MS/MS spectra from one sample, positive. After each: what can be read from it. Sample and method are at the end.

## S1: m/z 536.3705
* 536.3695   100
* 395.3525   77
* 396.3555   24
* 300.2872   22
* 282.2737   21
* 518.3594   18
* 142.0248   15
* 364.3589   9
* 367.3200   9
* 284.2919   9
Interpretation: Peaks explained: 518.3594 C27H53NO6P+, 395.3525 C25H47O3+, 300.2872 C18H38NO2+, 142.0248 C2H9NO4P+. lysophosphatidylethanolamine; LPE 22:1; C27H54NO7P; [M+H]+. RT = 9.4 min

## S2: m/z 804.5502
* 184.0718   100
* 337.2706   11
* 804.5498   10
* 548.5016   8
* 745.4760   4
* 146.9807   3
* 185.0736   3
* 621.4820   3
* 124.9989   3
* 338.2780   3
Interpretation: Assigned ions: 745.4760 C43H70O8P+, 548.5016 C35H66NO3+, 337.2706 C21H37O3+, 184.0718 C5H15NO4P+. [M+H]+ of PC 38:7, C46H78NO8P. Estimated probability 0.90. RT = 11.2 min

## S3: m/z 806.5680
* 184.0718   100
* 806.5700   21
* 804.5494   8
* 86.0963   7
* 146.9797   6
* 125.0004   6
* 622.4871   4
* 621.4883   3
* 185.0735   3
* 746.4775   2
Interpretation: Peaks explained: 184.0718 C5H15NO4P+, 125.0004 C2H6O4P+, 86.0963 C5H12N+. Likely formula C46H80NO8P ([M+H]+, ion C46H81NO8P+). Estimated probability 0.91. RT = 8.9 min

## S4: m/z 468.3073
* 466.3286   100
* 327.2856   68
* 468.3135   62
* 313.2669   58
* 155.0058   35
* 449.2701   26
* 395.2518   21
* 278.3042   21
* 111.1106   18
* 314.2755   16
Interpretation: Peaks explained: 395.2518 C19H40O6P+, 327.2856 C20H39O3+. Lipid: LPE 17:0 (C22H46NO7P, [M+H]+). Branching and the place of the chain on the backbone are not determined. RT = 7.9 min

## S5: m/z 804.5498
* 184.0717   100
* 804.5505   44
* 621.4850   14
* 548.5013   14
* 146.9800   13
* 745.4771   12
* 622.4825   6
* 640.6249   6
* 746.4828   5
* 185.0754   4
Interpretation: Fragment formulas: 745.4771 C43H70O8P+, 548.5013 C35H66NO3+, 184.0717 C5H15NO4P+. [M+H]+ of PC 38:7, C46H78NO8P. Estimated probability 0.92. RT = 10.4 min

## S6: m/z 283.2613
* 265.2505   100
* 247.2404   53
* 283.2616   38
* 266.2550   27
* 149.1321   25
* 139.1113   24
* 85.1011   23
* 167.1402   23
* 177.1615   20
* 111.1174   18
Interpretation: The ion is C18H35O2+. Estimated probability 1.00. RT = 8.5 min

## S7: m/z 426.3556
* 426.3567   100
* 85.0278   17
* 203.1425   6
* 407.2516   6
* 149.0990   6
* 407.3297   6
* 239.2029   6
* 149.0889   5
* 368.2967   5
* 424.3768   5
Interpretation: Fragments: 203.1425 C14H19O+, 85.0278 C4H5O2+. Level 3: CAR 18:1 | C25H47NO4 | [M+H]+. Double-bond position and branching are not determined. RT = 8.2 min

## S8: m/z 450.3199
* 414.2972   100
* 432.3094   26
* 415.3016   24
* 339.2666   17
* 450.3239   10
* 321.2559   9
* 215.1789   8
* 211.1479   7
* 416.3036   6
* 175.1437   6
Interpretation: The precursor loses H2O (water) to 432.3094, H4O2 (two waters) to 414.2972. Level 3: C26H43NO5 | [M+H]+ | Glycoursodeoxycholic acid or isomer | C1CC2(C)C(CC1O)CC(O)C1C2CCC2(C)C(C(C)CCC(=O)NCC(=O)O)CCC12 The spectrum does not separate it from Glycohyodeoxycholic acid (CC(CCC(=O)NCC(=O)O)C1CCC2C3CC(O)C4CC(O)CCC4(C)C3CCC12C). RT = 5.9 min

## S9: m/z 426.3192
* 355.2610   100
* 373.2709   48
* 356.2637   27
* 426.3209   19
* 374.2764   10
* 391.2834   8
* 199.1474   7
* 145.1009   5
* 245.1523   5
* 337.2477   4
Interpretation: Fragments: 373.2709 C24H37O3+, 355.2610 C24H35O2+. Neutral formula C24H40O5 ([M+NH4]+); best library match cholic acid, SMILES C1CC2(C)C(CC1O)CC(O)C1C2CC(O)C2(C)C(C(C)CCC(=O)O)CCC12. Regioisomers cannot be ruled out by MS2. RT = 5.7 min

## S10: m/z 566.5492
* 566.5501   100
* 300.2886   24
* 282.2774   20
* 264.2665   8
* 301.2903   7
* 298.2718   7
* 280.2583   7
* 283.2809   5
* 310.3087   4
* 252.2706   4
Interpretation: Peaks explained: 300.2886 C18H38NO2+, 282.2774 C18H36NO+, 264.2665 C18H34N+. Fragments are those of a ceramide. Mass fits Cer 18:1;O2/18:0, C36H71NO3, as [M+H]+. Double-bond positions are not determined. RT = 10.5 min

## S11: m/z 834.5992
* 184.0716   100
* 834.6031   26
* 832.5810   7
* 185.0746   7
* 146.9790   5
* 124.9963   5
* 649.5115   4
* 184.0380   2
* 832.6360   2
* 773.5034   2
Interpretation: [M+H]+ of PC 40:6, C48H84NO8P. Estimated probability 0.97. RT = 12.4 min

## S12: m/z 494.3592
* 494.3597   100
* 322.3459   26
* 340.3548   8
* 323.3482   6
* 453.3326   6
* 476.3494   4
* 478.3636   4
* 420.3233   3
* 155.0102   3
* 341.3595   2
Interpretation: Neutral losses: H2O (water) to 476.3494, C3H6O2 (methyl acetate or propionic acid) to 420.3233. [M+H]+ of C25H52NO6P. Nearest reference: LPE O-20:1; the fit is partial. The chain is known only by its carbons and double bonds. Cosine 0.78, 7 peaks. RT = 9.6 min

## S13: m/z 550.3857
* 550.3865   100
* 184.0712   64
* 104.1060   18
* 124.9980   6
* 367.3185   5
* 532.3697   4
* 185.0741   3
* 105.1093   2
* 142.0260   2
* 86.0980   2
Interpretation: Peaks explained: 184.0712 C5H15NO4P+, 124.9980 C2H6O4P+, 104.1060 C5H14NO+. LPC 20:1, C28H56NO7P, [M+H]+; lysophosphatidylcholine by its class-specific fragments. The chain is known only by its carbons and double bonds. RT = 8.6 min

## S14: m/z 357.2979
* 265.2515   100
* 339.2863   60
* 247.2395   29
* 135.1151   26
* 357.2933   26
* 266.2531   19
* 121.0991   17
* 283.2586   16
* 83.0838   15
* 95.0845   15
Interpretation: Assigned ions: 339.2863 C21H39O3+, 283.2586 C18H35O2+, 265.2515 C18H33O+, 247.2395 C18H31+, 135.1151 C10H15+, 121.0991 C9H13+. Level 3: C21H40O4 | [M+H]+ | MG 18:1 or isomer. The chain is known only by its carbons and double bonds. RT = 9.7 min

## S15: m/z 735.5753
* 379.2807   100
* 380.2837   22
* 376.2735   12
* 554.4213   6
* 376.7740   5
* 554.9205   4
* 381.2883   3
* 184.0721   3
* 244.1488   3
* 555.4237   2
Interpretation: The ion is C42H80NaO8+. Estimated probability 0.95. RT = 9.7 min

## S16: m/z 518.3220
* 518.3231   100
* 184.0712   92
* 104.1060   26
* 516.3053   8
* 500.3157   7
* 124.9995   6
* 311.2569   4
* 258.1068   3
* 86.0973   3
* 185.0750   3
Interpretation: Fragments: 184.0712 C5H15NO4P+, 124.9995 C2H6O4P+, 104.1060 C5H14NO+. Level 3: LPC 18:3 | C26H48NO7P | [M+H]+. RT = 6.9 min

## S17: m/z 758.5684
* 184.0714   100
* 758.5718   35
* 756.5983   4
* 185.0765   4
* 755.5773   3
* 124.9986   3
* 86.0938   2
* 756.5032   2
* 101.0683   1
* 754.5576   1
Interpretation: [M+H]+ of PC 34:2, C42H80NO8P (rule-based lipid annotation). RT = 12.3 min

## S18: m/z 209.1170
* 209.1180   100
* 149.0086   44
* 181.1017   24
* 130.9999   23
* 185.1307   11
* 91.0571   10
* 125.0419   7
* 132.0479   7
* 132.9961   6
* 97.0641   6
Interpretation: Unassigned. RT = 9.1 min

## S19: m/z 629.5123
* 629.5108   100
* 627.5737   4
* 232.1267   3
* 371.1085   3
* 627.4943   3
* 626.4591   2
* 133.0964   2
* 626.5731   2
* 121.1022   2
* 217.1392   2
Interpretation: Unassigned. RT = 12.0 min

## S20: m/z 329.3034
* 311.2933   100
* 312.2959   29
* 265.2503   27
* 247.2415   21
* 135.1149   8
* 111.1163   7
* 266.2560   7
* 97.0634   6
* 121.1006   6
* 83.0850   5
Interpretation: Assigned ions: 311.2933 C20H39O2+, 265.2503 C18H33O+. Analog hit: Methyl 12-hydroxyoctadecanoate | CCCCCCC(O)CCCCCCCCCCC(=O)OC | [M+H]+ | delta +14.0157 | +CH2. Likely C20H40O3, observed as [M+H]+. The scaffold is a hypothesis. RT = 10.4 min

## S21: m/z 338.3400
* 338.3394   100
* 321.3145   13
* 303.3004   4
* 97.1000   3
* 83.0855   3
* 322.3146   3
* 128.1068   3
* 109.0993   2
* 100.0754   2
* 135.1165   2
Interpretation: Fragment formulas: 321.3145 C22H41O+, 303.3004 C22H39+, 128.1068 C7H14NO+, 109.0993 C8H13+, 97.1000 C7H13+, 83.0855 C6H11+. Likely formula C22H43NO ([M+H]+, ion C22H44NO+). Estimated probability 0.97. RT = 11.6 min

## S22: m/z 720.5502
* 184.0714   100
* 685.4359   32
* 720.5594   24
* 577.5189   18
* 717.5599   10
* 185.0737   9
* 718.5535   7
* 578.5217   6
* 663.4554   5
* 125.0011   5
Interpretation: Main product ions: 577.5189 C37H69O4+, 184.0714 C5H15NO4P+. phosphatidylcholine; PC 31:0; C39H78NO8P; [M+H]+. Sum composition; the individual chains are not resolved. RT = 11.9 min

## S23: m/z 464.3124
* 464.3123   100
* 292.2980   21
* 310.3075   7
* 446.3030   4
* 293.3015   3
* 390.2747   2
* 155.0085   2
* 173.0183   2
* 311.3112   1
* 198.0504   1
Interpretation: Main product ions: 446.3030 C23H45NO5P+, 390.2747 C20H41NO4P+, 310.3075 C20H40NO+, 292.2980 C20H38N+, 173.0183 C3H10O6P+, 155.0085 C3H8O5P+. Likely formula C23H46NO6P ([M+H]+, ion C23H47NO6P+). Estimated probability 0.98. RT = 8.0 min.
Candidates for C23H46NO6P [M+H]+, with the chance of each: CCCCCC=CCC=CCCCCCCCCNCCOP(=O)(O)OCC(O)CO (in silico), p=0.14 | something else, p=0.86

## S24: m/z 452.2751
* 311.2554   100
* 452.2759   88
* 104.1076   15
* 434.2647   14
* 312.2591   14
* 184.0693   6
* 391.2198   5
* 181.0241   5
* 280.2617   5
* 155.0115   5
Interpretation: Assigned ions: 434.2647 C21H41NO6P+, 311.2554 C19H35O3+, 104.1076 C5H14NO+. The ion is C21H43NO7P+. Class: Glycerophospholipids. Estimated probability 1.00. RT = 6.9 min

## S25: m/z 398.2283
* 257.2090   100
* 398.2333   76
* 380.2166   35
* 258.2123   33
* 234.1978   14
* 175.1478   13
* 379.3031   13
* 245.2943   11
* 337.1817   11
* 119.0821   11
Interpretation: Assigned ions: 380.2166 C17H35NO6P+, 257.2090 C15H29O3+, 175.1478 C13H19+. Fragments are those of a lysophosphatidylethanolamine. Mass fits LPE 12:0, C17H36NO7P, as [M+H]+. RT = 5.8 min

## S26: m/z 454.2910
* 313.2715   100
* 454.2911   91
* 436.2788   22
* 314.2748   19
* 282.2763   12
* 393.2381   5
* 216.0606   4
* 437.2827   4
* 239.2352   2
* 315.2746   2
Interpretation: Lipid: LPE 16:0 (C21H44NO7P, [M+H]+). Branching and the place of the chain on the backbone are not determined. RT = 7.5 min

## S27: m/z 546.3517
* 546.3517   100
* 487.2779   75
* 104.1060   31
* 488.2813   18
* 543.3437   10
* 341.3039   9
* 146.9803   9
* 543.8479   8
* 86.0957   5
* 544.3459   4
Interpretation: Tentative: LPC 18:0 (C26H54NO7P, [M+Na]+). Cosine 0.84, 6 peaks. RT = 8.5 min

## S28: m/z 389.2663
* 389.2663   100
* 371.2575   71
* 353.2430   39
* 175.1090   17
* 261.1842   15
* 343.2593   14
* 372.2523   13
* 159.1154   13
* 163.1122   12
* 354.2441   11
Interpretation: Peaks explained: 371.2575 C24H35O3+, 353.2430 C24H33O2+. The ion is C24H37O4+. Class: Steroids and steroid derivatives. Estimated probability 0.98. RT = 5.6 min.
Candidates for C24H36O4 [M+H]+, with the chance of each: 3,12-Diketocholanic acid, CC(CCC(=O)O)C1CCC2C3CCC4CC(=O)CCC4(C)C3CC(=O)C12C, p=0.10 | 7alpha-hydroxy-3-oxochol-4-en-24-oate, CC(CCC(=O)O)C1CCC2C3C(O)CC4=CC(=O)CCC4(C)C3CCC12C, p=0.04 | 3,11-Dioxo-5beta-cholan-24-oic Acid, CC(CCC(=O)O)C1CCC2C3CCC4CC(=O)CCC4(C)C3C(=O)CC12C, p=0.03 | something else, p=0.83

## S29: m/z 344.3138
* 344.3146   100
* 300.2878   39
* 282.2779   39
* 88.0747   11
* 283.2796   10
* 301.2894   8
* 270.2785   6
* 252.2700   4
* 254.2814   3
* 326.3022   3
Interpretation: Main product ions: 300.2878 C18H38NO2+, 282.2779 C18H36NO+. Likely formula C20H41NO3 ([M+H]+, ion C20H42NO3+). Estimated probability 0.72. RT = 7.3 min.
Candidates for C20H41NO3 [M+H]+, with the chance of each: 4-(hydroxymethyl)-2-methyl-6-tetradecyl-1,3-oxazinan-5-ol, CCCCCCCCCCCCCCC1OC(C)NC(CO)C1O, p=0.10 | something else, p=0.90

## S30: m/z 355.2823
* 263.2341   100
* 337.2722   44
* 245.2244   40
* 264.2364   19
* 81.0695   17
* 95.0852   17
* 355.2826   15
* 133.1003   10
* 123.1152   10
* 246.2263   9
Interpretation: Main product ions: 337.2722 C21H37O3+, 263.2341 C18H31O+, 245.2244 C18H29+, 81.0695 C6H9+. MG 18:2, C21H38O4, [M+H]+ (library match). RT = 9.1 min

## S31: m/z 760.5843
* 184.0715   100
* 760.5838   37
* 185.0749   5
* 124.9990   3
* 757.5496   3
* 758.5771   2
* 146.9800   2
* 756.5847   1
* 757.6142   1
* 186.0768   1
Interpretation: Lipid: PC 34:1 (C42H82NO8P, [M+H]+). RT = 13.0 min

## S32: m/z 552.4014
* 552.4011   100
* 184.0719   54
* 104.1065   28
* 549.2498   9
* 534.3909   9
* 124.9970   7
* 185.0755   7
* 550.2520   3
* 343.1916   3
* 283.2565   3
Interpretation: Assigned ions: 534.3909 C28H57NO6P+, 184.0719 C5H15NO4P+, 104.1065 C5H14NO+. Fragments are those of a lysophosphatidylcholine. Mass fits LPC 20:0, C28H58NO7P, as [M+H]+. RT = 9.4 min

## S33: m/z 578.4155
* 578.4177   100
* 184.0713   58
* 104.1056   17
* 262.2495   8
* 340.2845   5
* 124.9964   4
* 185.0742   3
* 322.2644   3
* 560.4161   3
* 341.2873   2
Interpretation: Assigned ions: 340.2845 C20H38NO3+, 262.2495 C18H32N+, 184.0713 C5H15NO4P+, 104.1056 C5H14NO+. Fragments are those of a lysophosphatidylcholine. Mass fits LPC 22:1, C30H60NO7P, as [M+H]+. RT = 9.5 min

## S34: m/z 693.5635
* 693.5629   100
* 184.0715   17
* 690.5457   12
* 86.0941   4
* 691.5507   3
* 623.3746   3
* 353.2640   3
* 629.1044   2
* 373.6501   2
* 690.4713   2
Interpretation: No confident match or formula. RT = 9.3 min

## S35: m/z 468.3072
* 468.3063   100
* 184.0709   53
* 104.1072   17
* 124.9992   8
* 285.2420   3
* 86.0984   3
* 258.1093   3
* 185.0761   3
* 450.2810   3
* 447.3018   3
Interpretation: Fragments: 184.0709 C5H15NO4P+, 124.9992 C2H6O4P+, 104.1072 C5H14NO+. Level 3: LPC 14:0 | C22H46NO7P | [M+H]+. The spectrum gives chain length, not branching or attachment site. RT = 6.7 min

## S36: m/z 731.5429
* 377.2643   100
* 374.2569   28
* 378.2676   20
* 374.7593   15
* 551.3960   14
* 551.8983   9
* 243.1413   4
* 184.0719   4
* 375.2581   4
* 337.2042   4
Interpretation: The ion is C42H76NaO8+. Estimated probability 0.99. RT = 9.1 min

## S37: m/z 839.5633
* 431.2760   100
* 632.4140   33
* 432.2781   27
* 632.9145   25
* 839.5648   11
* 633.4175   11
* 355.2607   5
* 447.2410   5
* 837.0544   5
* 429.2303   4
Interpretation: The ion is C48H80NaO10+. Class: Steroids and steroid derivatives. Estimated probability 1.00. RT = 5.3 min

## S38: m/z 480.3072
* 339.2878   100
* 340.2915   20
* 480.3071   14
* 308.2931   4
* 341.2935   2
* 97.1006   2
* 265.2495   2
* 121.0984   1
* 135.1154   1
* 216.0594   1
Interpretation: Fragments: 339.2878 C21H39O3+, 308.2931 C20H38NO+. [M+H]+ of LPE 18:1, C23H46NO7P (rule-based lipid annotation). The chain is known only by its carbons and double bonds. RT = 7.6 min

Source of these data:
Species: Mus musculus
MS platform: maXis
Sample metadata: antibiotics: none; genotype: wild type; health: NASH,lean, adenomas; time: 11 months; strain: C57Bl/6; method: reverse phase C18, ESI positive, maXis Impact HD; extract: ethanol-water (9:1); treatment: normal chow diet; material: feces
Project: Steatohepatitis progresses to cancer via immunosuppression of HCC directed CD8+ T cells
